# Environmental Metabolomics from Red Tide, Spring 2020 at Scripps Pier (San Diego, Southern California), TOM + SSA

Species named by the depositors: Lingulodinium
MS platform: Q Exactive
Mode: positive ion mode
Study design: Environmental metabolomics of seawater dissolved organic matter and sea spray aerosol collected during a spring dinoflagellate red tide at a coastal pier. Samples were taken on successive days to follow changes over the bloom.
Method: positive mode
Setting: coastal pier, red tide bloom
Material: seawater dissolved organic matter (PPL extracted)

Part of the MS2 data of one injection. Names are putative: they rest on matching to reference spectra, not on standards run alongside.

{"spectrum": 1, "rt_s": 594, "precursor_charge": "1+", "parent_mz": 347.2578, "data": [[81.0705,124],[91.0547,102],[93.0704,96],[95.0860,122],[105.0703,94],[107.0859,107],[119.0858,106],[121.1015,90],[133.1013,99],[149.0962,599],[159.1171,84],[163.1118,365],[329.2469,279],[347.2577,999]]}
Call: Peaks explained: 163.1118 C11H15O+, 149.0962 C10H13O+. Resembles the [M+H-2H2O]+ spectrum of FA 18:2;O3 (m/z 293.2111); the precursor differs by +C4H6. Ion formula C22H35O3+. Treat the relationship as a lead only.

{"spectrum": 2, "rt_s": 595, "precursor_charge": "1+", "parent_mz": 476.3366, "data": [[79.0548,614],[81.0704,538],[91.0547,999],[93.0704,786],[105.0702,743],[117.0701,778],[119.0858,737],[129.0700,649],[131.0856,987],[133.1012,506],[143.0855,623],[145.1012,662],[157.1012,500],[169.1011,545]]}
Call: Assigned ions: 131.0856 C10H11+, 93.0704 C7H9+, 91.0547 C7H7+. Composition C28H46NO5+; not identified further. Estimated probability 0.99.

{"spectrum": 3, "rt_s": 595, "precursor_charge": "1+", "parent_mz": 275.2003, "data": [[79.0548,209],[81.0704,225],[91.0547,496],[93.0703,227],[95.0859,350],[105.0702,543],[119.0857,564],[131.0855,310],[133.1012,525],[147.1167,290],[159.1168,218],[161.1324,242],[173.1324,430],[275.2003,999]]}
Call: Main product ions: 133.1012 C10H13+, 119.0857 C9H11+, 105.0702 C8H9+, 91.0547 C7H7+. Composition C18H27O2+; not identified further. Likely class: Fatty Acyls. Estimated probability 1.00.

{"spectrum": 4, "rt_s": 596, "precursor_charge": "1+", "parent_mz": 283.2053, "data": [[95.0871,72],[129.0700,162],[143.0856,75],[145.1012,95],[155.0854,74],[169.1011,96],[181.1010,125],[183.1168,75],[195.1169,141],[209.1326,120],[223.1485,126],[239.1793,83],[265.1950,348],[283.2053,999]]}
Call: Composition C20H27O+; not identified further. Estimated probability 0.99.

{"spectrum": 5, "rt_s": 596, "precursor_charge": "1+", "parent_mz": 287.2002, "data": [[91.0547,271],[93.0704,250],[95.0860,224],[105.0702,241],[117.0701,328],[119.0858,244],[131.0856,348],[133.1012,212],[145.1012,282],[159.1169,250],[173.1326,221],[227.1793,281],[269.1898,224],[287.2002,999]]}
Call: Fragments: 227.1793 C17H23+, 145.1012 C11H13+, 131.0856 C10H11+, 117.0701 C9H9+, 93.0704 C7H9+, 91.0547 C7H7+. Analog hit: FA 20:5;O | [M+H-H2O]+ | delta -14.0157 | -CH2. Ion formula C19H27O2+. The link is tentative.

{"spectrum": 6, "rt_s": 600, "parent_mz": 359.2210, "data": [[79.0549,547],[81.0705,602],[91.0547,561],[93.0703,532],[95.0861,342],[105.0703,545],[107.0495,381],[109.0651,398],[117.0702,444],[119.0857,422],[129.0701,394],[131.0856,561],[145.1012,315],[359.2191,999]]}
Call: No confident match or formula.

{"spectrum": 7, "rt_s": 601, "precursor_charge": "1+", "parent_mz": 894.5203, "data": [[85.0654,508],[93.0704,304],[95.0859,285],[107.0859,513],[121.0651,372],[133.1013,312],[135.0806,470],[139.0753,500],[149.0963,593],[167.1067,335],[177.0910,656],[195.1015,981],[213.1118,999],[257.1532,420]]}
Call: Likely formula C47H72O15 ([M+NH4]+, ion C47H76NO15+). Estimated probability 0.99.

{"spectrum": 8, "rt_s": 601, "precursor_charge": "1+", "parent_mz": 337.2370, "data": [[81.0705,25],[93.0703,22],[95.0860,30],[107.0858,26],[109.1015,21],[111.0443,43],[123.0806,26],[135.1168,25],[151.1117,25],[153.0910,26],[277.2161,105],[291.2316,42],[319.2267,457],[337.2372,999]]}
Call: Fragments: 319.2267 C20H31O3+, 291.2316 C19H31O2+, 277.2161 C18H29O2+, 111.0443 C6H7O2+. Composition C20H33O4+; not identified further. Estimated probability 1.00.

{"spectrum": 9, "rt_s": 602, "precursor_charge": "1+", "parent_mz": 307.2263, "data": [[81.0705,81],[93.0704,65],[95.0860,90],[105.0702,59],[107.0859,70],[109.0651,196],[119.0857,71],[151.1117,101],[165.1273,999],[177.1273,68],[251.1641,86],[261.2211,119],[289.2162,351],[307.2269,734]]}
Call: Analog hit: FA 18:3;O | [M+H-H2O]+ | delta +30.0106 | +CH2O. That gives C19H31O3+. The formula is firmer than the structure.

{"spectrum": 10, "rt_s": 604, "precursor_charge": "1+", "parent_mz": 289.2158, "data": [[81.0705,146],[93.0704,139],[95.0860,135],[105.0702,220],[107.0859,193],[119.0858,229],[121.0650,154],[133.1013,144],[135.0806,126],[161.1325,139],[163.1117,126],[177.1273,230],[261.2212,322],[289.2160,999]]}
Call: Main product ions: 261.2212 C18H29O+, 177.1273 C12H17O+, 121.0650 C8H9O+, 119.0858 C9H11+, 107.0859 C8H11+, 105.0702 C8H9+. Composition C19H29O2+; not identified further. Estimated probability 1.00. Co-elutes with 9, which gives this ion as a fragment: possibly formed in the source.

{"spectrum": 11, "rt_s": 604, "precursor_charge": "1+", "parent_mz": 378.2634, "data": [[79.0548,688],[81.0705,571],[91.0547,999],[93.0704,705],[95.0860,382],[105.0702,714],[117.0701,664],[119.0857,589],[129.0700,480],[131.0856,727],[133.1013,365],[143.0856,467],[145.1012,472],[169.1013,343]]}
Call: Composition C22H36NO4+; not identified further. Estimated probability 1.00.

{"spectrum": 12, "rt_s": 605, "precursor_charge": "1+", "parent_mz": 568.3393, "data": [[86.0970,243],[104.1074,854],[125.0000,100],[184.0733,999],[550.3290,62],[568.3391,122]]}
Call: [M+H]+ of LPC 22:6, C30H50NO7P (rule-based lipid annotation).

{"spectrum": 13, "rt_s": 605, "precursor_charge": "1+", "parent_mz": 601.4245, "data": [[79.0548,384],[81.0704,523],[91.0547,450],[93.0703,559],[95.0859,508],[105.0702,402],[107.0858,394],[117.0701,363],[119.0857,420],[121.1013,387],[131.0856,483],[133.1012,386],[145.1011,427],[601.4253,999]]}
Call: Composition C40H57O4+; not identified further. Estimated probability 0.95.

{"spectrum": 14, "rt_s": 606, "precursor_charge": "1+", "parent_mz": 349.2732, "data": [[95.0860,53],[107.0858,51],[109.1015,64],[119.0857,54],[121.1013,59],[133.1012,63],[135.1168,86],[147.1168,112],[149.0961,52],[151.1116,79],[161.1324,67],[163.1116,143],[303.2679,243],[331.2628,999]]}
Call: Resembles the [M+H-H2O]+ spectrum of Prostaglandin A1 (CCCCCC(O)C=CC1C=CC(=O)C1CCCCCCC(=O)O, m/z 319.2268); the precursor differs by +C2H6. Ion formula C22H37O3+. Treat the relationship as a lead only.

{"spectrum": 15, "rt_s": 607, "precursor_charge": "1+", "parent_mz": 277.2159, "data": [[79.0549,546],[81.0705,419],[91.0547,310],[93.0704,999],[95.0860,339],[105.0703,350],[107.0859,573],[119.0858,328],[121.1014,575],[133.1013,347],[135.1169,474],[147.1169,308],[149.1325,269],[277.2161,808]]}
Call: Fragments: 121.1014 C9H13+, 107.0859 C8H11+, 93.0704 C7H9+, 79.0549 C6H7+. Composition C18H29O2+; not identified further. Estimated probability 1.00.

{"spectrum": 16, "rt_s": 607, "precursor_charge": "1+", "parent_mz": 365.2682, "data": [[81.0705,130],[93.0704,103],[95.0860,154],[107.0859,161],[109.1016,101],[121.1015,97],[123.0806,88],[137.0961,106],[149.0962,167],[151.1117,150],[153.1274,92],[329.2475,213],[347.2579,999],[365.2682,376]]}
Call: Fragment formulas: 347.2579 C22H35O3+, 329.2475 C22H33O2+, 151.1117 C10H15O+, 149.0962 C10H13O+, 107.0859 C8H11+, 95.0860 C7H11+. Likely formula C22H36O4 ([M+H]+, ion C22H37O4+). Estimated probability 0.72.

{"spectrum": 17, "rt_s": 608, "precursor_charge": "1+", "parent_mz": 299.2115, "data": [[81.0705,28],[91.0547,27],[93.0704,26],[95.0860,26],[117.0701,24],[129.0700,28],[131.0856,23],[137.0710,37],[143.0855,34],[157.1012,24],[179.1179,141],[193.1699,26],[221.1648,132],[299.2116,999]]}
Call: Fragments: 221.1648 C13H21N2O+, 179.1179 C10H15N2O+, 137.0710 C7H9N2O+. Likely formula C19H26N2O ([M+H]+, ion C19H27N2O+). Likely class: Diazines. Estimated probability 0.95.

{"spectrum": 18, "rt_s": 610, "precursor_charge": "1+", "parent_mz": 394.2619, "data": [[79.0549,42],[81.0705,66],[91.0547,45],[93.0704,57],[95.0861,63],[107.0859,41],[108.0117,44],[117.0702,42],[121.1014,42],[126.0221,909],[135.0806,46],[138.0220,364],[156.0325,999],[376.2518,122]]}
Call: Peaks explained: 156.0325 C3H10NO4S+, 138.0220 C3H8NO3S+, 126.0221 C2H8NO3S+. Likely formula C19H39NO5S ([M+H]+, ion C19H40NO5S+). Likely class: Fatty Acyls. Estimated probability 0.96.
Possible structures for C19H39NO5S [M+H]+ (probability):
  CCCCCCCCCCCCCCCC(=O)N(CO)CCS(=O)(=O)O (in silico) (0.17)
  not listed (0.83)

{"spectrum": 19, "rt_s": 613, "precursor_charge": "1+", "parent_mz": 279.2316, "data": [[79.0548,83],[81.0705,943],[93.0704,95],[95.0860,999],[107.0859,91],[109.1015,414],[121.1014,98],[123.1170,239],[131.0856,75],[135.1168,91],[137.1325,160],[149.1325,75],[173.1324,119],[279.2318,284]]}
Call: C18H30O2, seen as [M+H]+: FA 18:3. Class: fatty acid.

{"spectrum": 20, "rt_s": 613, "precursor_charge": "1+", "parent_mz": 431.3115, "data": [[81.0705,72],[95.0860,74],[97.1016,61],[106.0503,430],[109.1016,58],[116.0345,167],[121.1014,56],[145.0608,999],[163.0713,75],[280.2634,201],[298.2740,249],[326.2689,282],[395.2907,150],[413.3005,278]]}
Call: Likely formula C22H42N2O6 ([M+H]+, ion C22H43N2O6+). Likely class: Carboxylic acids and derivatives. Estimated probability 0.98.
Possible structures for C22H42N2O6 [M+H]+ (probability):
  N-3-hydroxy-13-methyl-hexadecanoyl glycyl-serine, CC(C)CCCCCCCCCCCC(O)CC(=O)NCC(=O)NC(CO)C(=O)O (0.30)
  CCCCCCCCCCCCCCC(O)CC(=O)NCC(=O)NC(CO)C(=O)O (in silico) (0.03)
  CCCC(C)CCCCCCCCCC(O)CC(=O)NCC(=O)NC(CO)C(=O)O (0.03)
  not listed (0.64)

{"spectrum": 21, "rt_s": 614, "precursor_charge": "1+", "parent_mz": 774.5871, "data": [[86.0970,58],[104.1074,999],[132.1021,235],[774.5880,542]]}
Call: Best ion formula, uncertain: C46H80NO8+.

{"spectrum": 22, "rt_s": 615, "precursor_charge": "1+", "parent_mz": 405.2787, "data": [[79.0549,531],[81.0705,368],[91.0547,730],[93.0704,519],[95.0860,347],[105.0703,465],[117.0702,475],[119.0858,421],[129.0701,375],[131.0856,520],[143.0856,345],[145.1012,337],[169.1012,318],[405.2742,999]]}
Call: No annotation.

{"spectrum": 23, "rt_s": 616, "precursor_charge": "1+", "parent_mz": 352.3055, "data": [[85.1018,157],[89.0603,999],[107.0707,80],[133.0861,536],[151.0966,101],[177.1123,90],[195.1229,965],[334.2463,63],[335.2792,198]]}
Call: Assigned ions: 335.2792 C18H39O5+, 195.1229 C8H19O5+, 151.0966 C6H15O4+, 107.0707 C4H11O3+, 85.1018 C6H13+. Likely formula C18H38O5 ([M+NH4]+, ion C18H42NO5+). Likely class: Organooxygen compounds. Estimated probability 0.98.
Possible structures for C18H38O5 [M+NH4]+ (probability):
  2-[2-[2-(2-decoxyethoxy)ethoxy]ethoxy]ethanol, CCCCCCCCCCOCCOCCOCCOCCO (0.37)
  2-[2-[2-[2-(8-methylnonoxy)ethoxy]ethoxy]ethoxy]ethanol, CC(C)CCCCCCCOCCOCCOCCOCCO (0.05)
  not listed (0.58)

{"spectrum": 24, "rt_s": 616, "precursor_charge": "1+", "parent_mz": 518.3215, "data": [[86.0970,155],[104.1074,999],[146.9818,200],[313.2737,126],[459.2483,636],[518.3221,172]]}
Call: [M+Na]+ of LPC 16:0, C24H50NO7P; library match, given at the level the spectrum supports. Branching and the place of the chain on the backbone are not determined. Belongs to lysophosphatidylcholine.

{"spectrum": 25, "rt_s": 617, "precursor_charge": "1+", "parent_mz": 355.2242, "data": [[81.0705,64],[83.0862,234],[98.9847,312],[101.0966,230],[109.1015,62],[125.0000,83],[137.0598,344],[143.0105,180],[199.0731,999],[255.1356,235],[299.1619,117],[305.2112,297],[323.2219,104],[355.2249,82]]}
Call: Likely formula C16H35O6P ([M+H]+, ion C16H36O6P+). Likely class: Organic phosphoric acids and derivatives. Estimated probability 0.95.
Possible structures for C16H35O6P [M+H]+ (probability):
  CCCCOCCOP(=O)(OCCCC)OCCOCCCC (in silico) (0.22)
  not listed (0.78)

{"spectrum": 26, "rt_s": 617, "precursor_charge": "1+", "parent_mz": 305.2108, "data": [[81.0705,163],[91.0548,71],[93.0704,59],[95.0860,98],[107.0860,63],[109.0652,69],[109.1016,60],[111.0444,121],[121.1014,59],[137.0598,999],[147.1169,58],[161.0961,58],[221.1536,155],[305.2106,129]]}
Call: Composition C19H29O3+; not identified further. Estimated probability 0.98.

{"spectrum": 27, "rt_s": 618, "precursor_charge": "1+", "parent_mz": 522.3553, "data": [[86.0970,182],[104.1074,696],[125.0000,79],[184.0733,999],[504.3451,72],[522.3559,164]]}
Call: [M+H]+ of LPC 18:1, C26H52NO7P (rule-based lipid annotation).

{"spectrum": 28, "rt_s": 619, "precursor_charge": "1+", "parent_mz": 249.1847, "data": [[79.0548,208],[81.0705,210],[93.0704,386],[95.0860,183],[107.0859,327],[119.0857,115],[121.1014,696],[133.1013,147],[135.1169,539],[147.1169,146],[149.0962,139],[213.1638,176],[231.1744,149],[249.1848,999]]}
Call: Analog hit: FA 18:3;O | [M+H-H2O]+ | delta -28.0313 | -C2H4. Ion formula C16H25O2+.

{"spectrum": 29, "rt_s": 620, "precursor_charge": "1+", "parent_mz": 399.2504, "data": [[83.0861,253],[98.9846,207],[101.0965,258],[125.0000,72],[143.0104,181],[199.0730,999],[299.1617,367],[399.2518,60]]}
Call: Fragment formulas: 299.1617 C12H28O6P+, 199.0730 C6H16O5P+. Neutral formula C18H39O7P ([M+H]+); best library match Tri(butoxyethyl)phosphate, SMILES CCCCOCCOP(=O)(OCCOCCCC)OCCOCCCC. Compound class: Organic acids and derivatives / Organic phosphoric acids and derivatives.

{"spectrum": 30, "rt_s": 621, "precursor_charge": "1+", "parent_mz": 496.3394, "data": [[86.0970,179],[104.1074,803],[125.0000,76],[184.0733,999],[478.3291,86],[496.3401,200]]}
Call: [M+H]+ of LPC 16:0, C24H50NO7P (rule-based lipid annotation). The spectrum gives chain length, not branching or attachment site.
